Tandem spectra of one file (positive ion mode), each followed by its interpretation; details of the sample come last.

add_spectrum(Spectrum="S1", PrecursorMz=584.3842, Z="1+", mz=np.array([71.0489,85.0283,129.0543,254.1390,370.2737,388.2847,389.2877,402.3005,406.2953,407.2986,420.3109,421.3148,438.3214,439.3248,530.3474,552.3542,566.3698,584.3794]), rel_int=np.array([18,37,15,10,15,54,14,12,49,14,52,16,100,29,10,16,10,23]), ion=["C4H7O+","C4H5O2+","C6H9O3+","C13H20NO4+","","C24H38NO3+","","C25H40NO3+","C24H40NO4+","","C25H42NO4+","","C25H44NO5+","","C31H48NO6+ (3 H2O lost)","C30H50NO8+ (CH4O lost)","C31H52NO8+ (H2O lost)","precursor"])
Result: Ion C31H54NO9+, likely [M+H]+ of C31H53NO9; structure open. Confidence 0.96. It comes off at 18.7 min.

add_spectrum(Spectrum="S2", PrecursorMz=909.4680, Z="1+", mz=np.array([126.0549,138.0548,168.0653,186.0760,187.0785,204.0867,205.0901,267.0866,268.0897,404.2800,422.2900,440.3010,441.3041,550.3383,706.3810]), rel_int=np.array([6,6,5,18,2,100,10,12,3,3,4,18,5,3,2]), ion=["C6H8NO2+","C7H8NO2+","C8H10NO3+","C8H12NO4+","","C8H14NO5+","","C13H15O6+","","","","C24H42NO6+","","",""])
Result: The ion is C45H69N2O17+. Confidence 0.98. It comes off at 18.2 min.

add_spectrum(Spectrum="S3", PrecursorMz=627.3563, Z="1+", mz=np.array([70.0650,211.1434,217.1337,229.1548,230.1588,245.1286,252.1344,270.1447,286.1765,287.1804,337.2236,383.2294,384.2318,399.2041,404.2797,440.3007,530.2991,627.3516]), rel_int=np.array([5,5,12,97,10,16,7,5,36,5,9,100,22,5,6,5,5,5]), ion=["C4H8N+","C11H19N2O2+","C13H17N2O+","C11H21N2O3+","","C14H17N2O2+","C12H18N3O3+","C12H20N3O4+","C13H24N3O4+","","","C18H31N4O5+","","C21H27N4O4+","","","C27H40N5O6+ (C5H7NO lost)","precursor"])
Result: Ion C32H47N6O7+, likely [M+H]+ of C32H46N6O7; structure open. Class: Polypeptides. Confidence 0.97. It comes off at 17.0 min.
Candidates for C32H46N6O7 [M+H]+, with the chance of each: Isoleucine, L-prolyl-phenylalanyl-prolylglycyl-prolyl-, CCC(C)C(NC(=O)C1CCCN1C(=O)CNC(=O)C1CCCN1C(=O)C(Cc1ccccc1)NC(=O)C1CCCN1)C(=O)O (0.43); CC(C)CC(NC(=O)C1CCCN1C(=O)CNC(=O)C1CCCN1C(=O)C(Cc1ccccc1)NC(=O)C1CCCN1)C(=O)O (in silico) (0.03); none of these (0.54)

add_spectrum(Spectrum="S4", PrecursorMz=424.3087, Z="1+", mz=np.array([74.0234,95.0855,107.0857,109.1012,121.1011,168.1020,187.1481,189.1638,200.1282,201.1640,205.1588,328.2639,356.2588,360.2899,374.2693,392.2798,406.2954,424.3058]), rel_int=np.array([30,30,27,27,29,47,38,30,30,36,78,35,26,56,100,31,79,46]), ion=["C2H4NO2+","C7H11+","C8H11+","C8H13+","C9H13+","C9H14NO2+","C14H19+","C14H21+","C10H18NO3+","C15H21+","C14H21O+","C22H34NO+ (C2H8O4 lost)","C23H34NO2+ (CH8O3 lost)","C23H38NO2+ (CH2O2 + H2O lost)","C23H36NO3+ (CH6O2 lost)","C23H38NO4+ (CH4O lost)","C24H40NO4+ (H2O lost)","precursor"])
Result: The ion is C24H42NO5+. Confidence 1.00. It comes off at 17.8 min.

add_spectrum(Spectrum="S5", PrecursorMz=241.0996, Z="1+", mz=np.array([137.0790,181.0762,182.0789,199.0866,200.0898,209.0705,222.1020,227.0814,228.0847]), rel_int=np.array([3,54,7,100,13,7,3,18,3]), ion=["","C12H9N2+ (C2H4O2 lost)","","C12H11N2O+ (C2H2O lost)","","C13H9N2O+ (CH4O lost)","","C13H11N2O2+ (CH2 lost)",""])
Result: Ion C14H13N2O2+, likely [M+H]+ of C14H12N2O2; structure open. Confidence 0.95. It comes off at 18.8 min.
Candidates for C14H12N2O2 [M+H]+, with the chance of each: COC(=O)c1cc2c([nH]c3ccccc32)c(C)n1 (0.16); none of these (0.84)

add_spectrum(Spectrum="S6", PrecursorMz=289.1576, Z="1+", mz=np.array([160.0759,174.0917,197.0837,198.0913,199.0970,211.0995,212.1072,213.1119,214.1227,216.1385,218.0813,226.1229,227.1265,228.1382,230.1177,254.1178,272.1285,273.1320]), rel_int=np.array([9,13,37,41,9,11,100,19,11,41,11,98,20,11,7,15,62,10]), ion=["C10H10NO+","C11H12NO+","C13H11NO+•","C13H12NO+ (C3H9NO2 lost)","","C14H13NO+•","C14H14NO+ (C2H7NO2 lost)","","C14H16NO+ (C2H5NO2 lost)","C14H18NO+ (C2H3NO2 lost)","C12H12NO3+ (C4H9N lost)","C15H16NO+ (CH5NO2 lost)","","C15H18NO+ (CH3NO2 lost)","C14H16NO2+ (C2H5NO lost)","C16H16NO2+ (H2O + NH3 lost)","C16H18NO3+ (NH3 lost)",""])
Result: Ion C16H21N2O3+, likely [M+H]+ of C16H20N2O3; structure open. Confidence 0.94. It comes off at 17.5 min.

add_spectrum(Spectrum="S7", PrecursorMz=155.0721, Z="1+", mz=np.array([67.0539,70.0654,70.9799,71.0483,79.0547,80.0571,81.0697,82.0728,83.0131,83.0856,85.0648,99.0809,101.0233,109.0646,112.0397,127.0757,153.1385,155.0709]), rel_int=np.array([12,5,4,6,32,7,97,13,13,4,7,5,6,36,8,8,8,100]), ion=["C5H7+ (C3H4O3 lost)","","","C4H7O+ (C4H4O2 lost)","C6H7+ (C2H4O3 lost)","","C6H9+ (C2H2O3 lost)","","C4H3O2+ (C4H8O lost)","C6H11+ (C2O3 lost)","C5H9O+ (C3H2O2 lost)","C6H11O+ (C2O2 lost)","C4H5O3+ (C4H6 lost)","C7H9O+ (CH2O2 lost)","","C7H11O2+ (CO lost)","","precursor"])
Result: The ion is C8H11O3+. Confidence 0.99. It comes off at 17.3 min.

add_spectrum(Spectrum="S8", PrecursorMz=453.2175, Z="1+", mz=np.array([120.0807,121.0842,176.0707,189.1024,191.1181,217.0974,218.0813,219.0848,235.1080,236.1113,260.1396,306.1452]), rel_int=np.array([31,3,5,15,15,2,100,13,26,4,4,7]), ion=["C8H10N+","","C10H10NO2+","C11H13N2O+","C11H15N2O+","","C12H12NO3+","","C12H15N2O3+","","","C15H20N3O4+"])
Result: Ion C24H29N4O5+, likely [M+H]+ of C24H28N4O5; structure open. Confidence 1.00. It comes off at 17.6 min.
Candidates for C24H28N4O5 [M+H]+, with the chance of each: COc1ccc2[nH]cc(CC(NC(=O)C(C)NC(=O)C(N)Cc3ccccc3)C(=O)O)c2c1 (in silico) (0.10); none of these (0.90)

add_spectrum(Spectrum="S9", PrecursorMz=909.4687, Z="1+", mz=np.array([126.0550,138.0552,168.0658,186.0763,204.0867,205.0902,267.0869,365.2691,404.2797,422.2909,423.2941,440.3010,441.3035,532.3287,533.3321,550.3375,688.3685,706.3807]), rel_int=np.array([6,7,8,19,100,10,7,9,2,13,4,13,3,7,3,6,3,4]), ion=["C6H8NO2+","C7H8NO2+","C8H10NO3+","C8H12NO4+","C8H14NO5+","","C13H15O6+","C22H37O4+","","C24H40NO5+","","C24H42NO6+","","C30H46NO7+","","C30H48NO8+","","C37H56NO12+"])
Result: Ion C45H69N2O17+, likely [M+H]+ of C45H68N2O17; structure open. Confidence 0.98. It comes off at 17.1 min.

add_spectrum(Spectrum="S10", PrecursorMz=612.3793, Z="1+", mz=np.array([69.0332,111.0439,129.0545,189.0756,200.1284,205.1587,347.2442,356.2585,360.2899,374.2693,375.2726,388.2853,392.2798,406.2955,407.2989,424.3062,425.3096,612.3735]), rel_int=np.array([16,14,41,23,11,12,20,14,21,54,13,28,16,100,27,71,20,10]), ion=["C4H5O+","C6H7O2+","C6H9O3+","C8H13O5+","C10H18NO3+","C14H21O+","C18H35O6+","C23H34NO2+","C23H38NO2+","C23H36NO3+","","C24H38NO3+","C23H38NO4+","C24H40NO4+","","C24H42NO5+","","precursor"])
Result: Ion C32H54NO10+, likely [M+H]+ of C32H53NO10; structure open. Class: Steroids and steroid derivatives. Confidence 0.96. It comes off at 18.1 min.

add_spectrum(Spectrum="S11", PrecursorMz=146.1189, Z="1+", mz=np.array([60.9858,62.9284,62.9819,69.0331,71.0491,80.9929,84.9597,86.0964,87.0986,91.0548,99.0029,104.0089,106.0032,113.0291,122.0195,124.0157,126.0375,144.0473]), rel_int=np.array([7,3,4,7,4,8,9,100,5,7,6,11,4,10,30,11,4,15]), ion=["","","","C4H5O+ (C3H11NO lost)","","","","C5H12N+ (C2H4O2 lost)","","","","","","","","","",""])
Result: The ion is C7H16NO2+. Class: Carboxylic acids and derivatives. Confidence 0.99. It comes off at 18.2 min.

add_spectrum(Spectrum="S12", PrecursorMz=556.3536, Z="1+", mz=np.array([85.0284,170.1176,187.1485,189.1635,201.1637,205.1589,229.1553,312.2688,326.2074,330.2794,331.2824,348.2898,358.2745,359.2778,376.2850,377.2880,394.2955,395.2994]), rel_int=np.array([7,7,7,6,13,7,6,9,7,32,8,6,29,8,100,27,50,15]), ion=["C4H5O2+","C9H16NO2+","C14H19+","C14H21+","C15H21+","C14H21O+","","C22H34N+","","C22H36NO+","","C22H38NO2+","C23H36NO2+","","C23H38NO3+","","C23H40NO4+",""])
Result: Ion C29H50NO9+, likely [M+H]+ of C29H49NO9; structure open. Confidence 0.99. It comes off at 16.3 min.

add_spectrum(Spectrum="S13", PrecursorMz=204.1038, Z="1+", mz=np.array([117.0575,130.0657,133.0533,143.0721,145.0518,148.0764,154.0648,159.0677,160.0756,161.0793,173.0835,174.0911,175.0944,186.0913]), rel_int=np.array([2,2,2,3,20,2,5,6,100,11,5,14,3,6]), ion=["","C9H8N+ (C3H6O2 lost)","","","C9H7NO+•","C9H10NO+ (C3H4O lost)","","","C10H10NO+ (C2H4O lost)","","","C11H12NO+ (CH2O lost)","","C12H12NO+ (H2O lost)"])
Result: Level 3: related to the [M+H]+ ion of 2-(hydroxymethyl)-6-methoxy-4-methyl-2H,3H-furo[3,2-c]quinolin-5-ium, COc1cccc2c3c(c(C)nc12)CC(CO)O3, with -C2H2O (-42.0106 Da). Formula C12H13NO2, [M+H]+. Treat the relationship as a lead only. It comes off at 18.6 min.

add_spectrum(Spectrum="S14", PrecursorMz=540.3586, Z="1+", mz=np.array([71.0490,85.0284,129.0547,170.1179,187.1483,189.1642,201.1642,312.2693,330.2798,331.2829,358.2746,359.2781,376.2853,377.2887,394.2959,395.2994,468.3116,540.3548]), rel_int=np.array([13,25,11,11,7,6,8,8,30,7,31,9,100,26,60,16,5,7]), ion=["C4H7O+","C4H5O2+","C6H9O3+","C9H16NO2+","C14H19+","C14H21+","C15H21+","C22H34N+","C22H36NO+","","C23H36NO2+","","C23H38NO3+","","C23H40NO4+","","C29H42NO4+ (H8O4 lost)","precursor"])
Result: Ion C29H50NO8+, likely [M+H]+ of C29H49NO8; structure open. Confidence 0.97. It comes off at 16.8 min.
Candidates for C29H49NO8 [M+H]+, with the chance of each: CC1=CCC2C(C)(CCC3C(C)(C)C(O)C(OC4OC(C)C(O)C(O)C4O)CC32C)C1CCC(N)C(=O)O (0.10); none of these (0.90)

add_spectrum(Spectrum="S15", PrecursorMz=273.2202, Z="1+", mz=np.array([84.0808,85.0838,109.1011,123.1170,127.1115,129.1026,130.0865,147.1131,197.0833,198.0912,212.1073,226.1227,236.2013,237.2035,254.2127,255.2143,273.2180]), rel_int=np.array([100,4,4,3,4,31,33,11,5,4,5,4,5,2,4,2,4]), ion=["C5H10N+","","C8H13+","C9H15+","C8H15O+","C6H13N2O+","C6H12NO2+","C6H15N2O2+","","","","","","","","","precursor"])
Result: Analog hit: Lys-C9:0 | CCCCCCCCC(=O)NC(CCCCN)C(=O)O | [M+H]+ | delta -14.0157 | -CH2. Ion C14H29N2O3+, neutral C14H28N2O3. Likely change: one CH2 fewer (demethylated form or lower homolog). The scaffold is a hypothesis. It comes off at 17.4 min.

add_spectrum(Spectrum="S16", PrecursorMz=424.3100, Z="1+", mz=np.array([81.0699,107.0857,187.1490,189.1634,200.1277,201.1634,205.1597,213.1651,255.2119,273.2217,328.2632,356.2578,360.2886,374.2691,375.2722,388.2850,406.2955,424.3060]), rel_int=np.array([28,23,31,28,32,30,80,24,29,26,24,25,33,100,31,24,64,37]), ion=["C6H9+","C8H11+","C14H19+","C14H21+","C10H18NO3+","C15H21+","C14H21O+","C16H21+","","C19H29O+","C22H34NO+ (C2H8O4 lost)","C23H34NO2+ (CH8O3 lost)","C23H38NO2+ (CH2O2 + H2O lost)","C23H36NO3+ (CH6O2 lost)","","C24H38NO3+ (2 H2O lost)","C24H40NO4+ (H2O lost)","precursor"])
Result: The ion is C24H42NO5+. Confidence 1.00. It comes off at 17.2 min.

add_spectrum(Spectrum="S17", PrecursorMz=208.0989, Z="1+", mz=np.array([70.0655,84.9596,86.0958,123.0679,130.0654,131.0727,136.0762,147.0684,148.0763,150.0912,162.0556,162.0914,172.0762,175.0630,176.0662,190.0865,191.0904,208.0970]), rel_int=np.array([9,7,6,13,19,8,13,18,7,7,30,32,6,37,7,100,8,7]), ion=["C4H8N+","","","C7H9NO+•","C9H8N+ (C2H6O3 lost)","","C8H10NO+ (C3H4O2 lost)","C9H9NO+•","C9H10NO+ (C2H4O2 lost)","C9H12NO+ (C2H2O2 lost)","C9H8NO2+ (C2H6O lost)","C10H12NO+ (CH2O2 lost)","C11H10NO+ (2 H2O lost)","C10H9NO2+•","","C11H12NO2+ (H2O lost)","","precursor"])
Result: Ion C11H14NO3+, likely [M+H]+ of C11H13NO3; structure open. Confidence 0.90. It comes off at 16.6 min.

add_spectrum(Spectrum="S18", PrecursorMz=394.2988, Z="1+", mz=np.array([95.0856,107.0854,109.1013,114.0551,124.1121,170.1177,187.1486,189.1640,201.1638,205.1590,312.2690,330.2793,331.2828,348.2900,358.2748,376.2850,377.2880,394.2955]), rel_int=np.array([14,20,15,13,19,30,25,24,29,26,15,85,19,16,31,100,29,45]), ion=["C7H11+","C8H11+","C8H13+","C5H8NO2+","C8H14N+","C9H16NO2+","C14H19+","C14H21+","C15H21+","C14H21O+","C22H34N+ (CH6O4 lost)","C22H36NO+ (CH2O2 + H2O lost)","","C22H38NO2+ (CH2O2 lost)","C23H36NO2+ (2 H2O lost)","C23H38NO3+ (H2O lost)","","precursor"])
Result: The ion is C23H40NO4+. Confidence 1.00. It comes off at 17.6 min.

add_spectrum(Spectrum="S19", PrecursorMz=406.2973, Z="1+", mz=np.array([74.0238,95.0853,107.0858,121.1009,168.1025,187.1488,189.1627,200.1278,201.1632,203.0584,205.1581,328.2632,356.2589,360.2899,361.2929,374.2681,375.2730,406.2961]), rel_int=np.array([19,21,25,22,21,30,20,20,20,18,79,35,21,41,17,83,27,100]), ion=["C2H4NO2+","C7H11+","C8H11+","C9H13+","C9H14NO2+","C14H19+","C14H21+","C10H18NO3+","C15H21+","","C14H21O+","C22H34NO+ (C2H6O3 lost)","C23H34NO2+ (CH6O2 lost)","C23H38NO2+ (CH2O2 lost)","","C23H36NO3+ (CH4O lost)","","precursor"])
Result: Tentative composition C24H40NO4+. Confidence 0.87. It comes off at 17.8 min.

add_spectrum(Spectrum="S20", PrecursorMz=190.0884, Z="1+", mz=np.array([69.0700,116.0485,117.0571,128.0191,130.0644,131.0746,132.0449,133.0527,146.0597,147.0685,148.0758,149.0788,160.0757,161.0827,162.0569,162.0913,175.0622,190.0869]), rel_int=np.array([9,10,14,14,21,15,25,39,29,64,100,12,25,23,19,24,33,61]), ion=["C5H9+","C8H6N+ (C3H6O2 lost)","C8H7N+•","","C9H8N+ (C2H4O2 lost)","","C8H6NO+ (C3H6O lost)","C8H7NO+•","C9H8NO+ (C2H4O lost)","C9H9NO+•","C9H10NO+ (C2H2O lost)","","C10H10NO+ (CH2O lost)","C10H11NO+•","","C10H12NO+ (CO lost)","C10H9NO2+•","precursor"])
Result: The ion is C11H12NO2+. Confidence 0.99. It comes off at 16.6 min.

add_spectrum(Spectrum="S21", PrecursorMz=323.1636, Z="1+", mz=np.array([81.0340,148.0392,173.1078,189.1023,190.1052,191.1103,201.1024,203.1176,211.1452,214.0860,220.0591,222.0766,231.1132,269.1307,287.1408,305.1496,306.1547,323.1608]), rel_int=np.array([3,3,2,100,13,2,9,5,3,2,3,5,5,2,3,18,3,27]), ion=["","","","C11H13N2O+","","","C12H13N2O+","C12H15N2O+","","","","C11H12NO4+","C13H15N2O2+ (C3H8O3 lost)","","","C16H21N2O4+ (H2O lost)","","precursor"])
Result: Ion C16H23N2O5+, likely [M+H]+ of C16H22N2O5; structure open. Confidence 0.96. It comes off at 16.9 min.
Candidates for C16H22N2O5 [M+H]+, with the chance of each: Cc1cc2nc(C)c(=O)n(CC(O)C(O)C(O)CO)c2cc1C (in silico) (0.22); CC1CCn2c(=O)n(CC(O)C(O)C(O)CO)c3cccc1c32 (0.04); none of these (0.74)

add_spectrum(Spectrum="S22", PrecursorMz=272.1309, Z="1+", mz=np.array([57.0699,67.0539,84.0807,85.0841,127.1116,129.1024,130.0863,147.1132,183.0676,197.0839,198.0910,199.0973,211.0993,212.1068,213.1098,226.1227,254.2115,272.1296]), rel_int=np.array([4,5,100,5,7,29,44,11,4,18,17,3,5,25,5,13,4,3]), ion=["","C5H7+","C5H10N+","","","","C6H12NO2+","","","C13H11NO+•","C13H12NO+ (C3H6O2 lost)","","","C14H14NO+ (C2H4O2 lost)","","C15H16NO+ (CH2O2 lost)","","precursor"])
Result: The ion is C16H18NO3+. Confidence 0.95. It comes off at 17.4 min.

add_spectrum(Spectrum="S23", PrecursorMz=273.2197, Z="1+", mz=np.array([84.0806,85.0842,86.0965,130.0861,147.1127,168.0803,196.1118,200.0726,200.1430,210.1279,210.1855,214.0857,256.1331]), rel_int=np.array([100,6,2,14,3,3,11,2,7,3,6,4,3]), ion=["C5H10N+","","","C6H12NO2+","","","","","","","C13H24NO+ (CH5NO2 lost)","",""])
Result: Ion C14H29N2O3+, likely [M+H]+ of C14H28N2O3; structure open. Class: Carboxylic acids and derivatives. Confidence 0.95. It comes off at 18.5 min.
Candidates for C14H28N2O3 [M+H]+, with the chance of each: N(6)-(Octanoyl)lysine, CCCCCCCC(=O)NCCCCC(N)C(=O)O (0.30); Lys-C8:0, CCCCCCCC(=O)NC(CCCCN)C(=O)O (0.15); none of these (0.55)

add_spectrum(Spectrum="S24", PrecursorMz=213.1146, Z="1+", mz=np.array([70.0649,72.0807,83.0123,83.0490,84.0525,84.9592,86.0962,93.0696,111.0441,111.0812,112.0471,121.1014,139.0391,139.1120,140.1430,195.1021,200.0587,211.1445]), rel_int=np.array([9,16,7,100,6,4,23,4,34,4,4,7,25,7,5,20,4,4]), ion=["","","C4H3O2+","C5H7O+","","","","","C6H7O2+","C7H11O+","","C9H13+ (C2H4O4 lost)","C7H7O3+ (C4H10O lost)","C9H15O+ (C2H2O3 lost)","","C11H15O3+ (H2O lost)","",""])
Result: C11H17O4+ fits the precursor and fragments; [M+H]+ of C11H16O4. Structure not assigned. It comes off at 16.6 min.

add_spectrum(Spectrum="S25", PrecursorMz=732.4240, Z="1+", mz=np.array([85.0284,111.0438,129.0547,339.2319,356.2589,374.2693,388.2850,392.2802,406.2956,407.2997,424.3062,425.3098,466.3175,516.3337,534.3425,552.3531,570.3640,571.3676]), rel_int=np.array([8,5,10,5,6,15,16,9,56,16,100,26,5,6,6,11,20,7]), ion=["C4H5O2+","C6H7O2+","C6H9O3+","C23H31O2+","C23H34NO2+","C23H36NO3+","C24H38NO3+","C23H38NO4+","C24H40NO4+","","C24H42NO5+","","C26H44NO6+","","C30H48NO7+","C30H50NO8+","C30H52NO9+",""])
Result: Ion C36H62NO14+, likely [M+H]+ of C36H61NO14; structure open. Class: Steroids and steroid derivatives. Confidence 0.92. It comes off at 16.7 min.

add_spectrum(Spectrum="S26", PrecursorMz=185.0978, Z="1+", mz=np.array([115.0542,128.0625,129.0698,141.0697,142.0776,143.0836,152.0626,153.0672,157.0648,157.1012,165.0699,166.0781,167.0858,168.0891,169.0651,170.0727,171.0770,185.0961]), rel_int=np.array([11,7,32,44,100,14,35,6,9,32,27,11,27,8,7,51,9,73]), ion=["C9H7+ (C4H6O lost)","","C10H9+ (C3H4O lost)","C11H9+ (C2H4O lost)","C11H10+•","","C12H8+•","","C11H9O+ (C2H4 lost)","C12H13+ (CO lost)","","C13H10+•","C13H11+ (H2O lost)","","C12H9O+ (CH4 lost)","C12H10O+•","",""])
Result: The ion is C13H13O+. Confidence 1.00. It comes off at 17.6 min.

add_spectrum(Spectrum="S27", PrecursorMz=289.1578, Z="1+", mz=np.array([112.1126,130.0654,132.0449,144.1018,156.1026,158.0600,160.0756,175.0869,186.0549,187.0870,192.1016,200.1078,204.0655,226.1228,243.1494,244.1523,245.1646,289.1548]), rel_int=np.array([3,6,3,9,4,29,7,6,4,6,3,4,7,7,100,18,4,34]), ion=["","C9H8N+","","C7H14NO2+","C8H14NO2+","C10H8NO+","C10H10NO+","C10H11N2O+","C11H8NO2+","C11H11N2O+","","","C11H10NO3+ (C5H11N lost)","C15H16NO+ (CH5NO2 lost)","C15H19N2O+ (CH2O2 lost)","","","precursor"])
Result: Ion C16H21N2O3+, likely [M+H]+ of C16H20N2O3; structure open. Class: Carboxylic acids and derivatives. Confidence 0.80. It comes off at 16.4 min.

add_spectrum(Spectrum="S28", PrecursorMz=724.4103, Z="1+", mz=np.array([211.1443,217.1343,245.1286,252.1347,326.2072,337.2239,338.2269,365.2188,366.2220,399.2041,480.2822,481.2854,482.2882,581.3448,609.3397,610.3436,627.3514,724.4036]), rel_int=np.array([7,5,10,8,6,52,9,100,22,5,94,24,5,6,13,5,6,30]), ion=["C11H19N2O2+","C13H17N2O+","C14H17N2O2+","C12H18N3O3+","","","","","","","C23H38N5O6+","","","","","","C32H47N6O7+ (C5H7NO lost)","precursor"])
Result: Ion C37H54N7O8+, likely [M+H]+ of C37H53N7O8; structure open. Class: Polypeptides. Confidence 0.98. It comes off at 17.3 min.
Candidates for C37H53N7O8 [M+H]+, with the chance of each: CCC(C)C(NC(=O)C1CCCN1C(=O)CNC(=O)C1CCCN1C(=O)C(Cc1ccccc1)NC(=O)C1CCCN1)C(=O)N1CCCC1C(=O)O (in silico) (0.15); CC(C)CC(NC(=O)C1CCCN1C(=O)CNC(=O)C1CCCN1C(=O)C(Cc1ccccc1)NC(=O)C1CCCN1)C(=O)N1CCCC1C(=O)O (in silico) (0.03); none of these (0.82)

add_spectrum(Spectrum="S29", PrecursorMz=185.0977, Z="1+", mz=np.array([84.9595,95.0855,97.9690,113.9645,115.0544,128.0628,129.0701,141.0696,142.0780,143.0818,145.0527,152.0624,157.0646,157.1015,165.0692,167.0850,170.0730,185.0962]), rel_int=np.array([14,8,26,10,13,8,24,25,73,11,11,9,8,19,15,7,47,100]), ion=["","","","","C9H7+ (C4H6O lost)","C10H8+•","C10H9+ (C3H4O lost)","C11H9+ (C2H4O lost)","C11H10+•","","","C12H8+•","C11H9O+ (C2H4 lost)","C12H13+ (CO lost)","","C13H11+ (H2O lost)","C12H10O+•",""])
Result: The ion is C13H13O+. Confidence 1.00. It comes off at 18.5 min.

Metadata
Organism or sample type: Nocardia
Mass spectrometer: maXis
Preparation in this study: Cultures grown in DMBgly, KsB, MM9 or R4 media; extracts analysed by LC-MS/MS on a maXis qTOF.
This injection: strain: IFM0406; medium: MM9
Project: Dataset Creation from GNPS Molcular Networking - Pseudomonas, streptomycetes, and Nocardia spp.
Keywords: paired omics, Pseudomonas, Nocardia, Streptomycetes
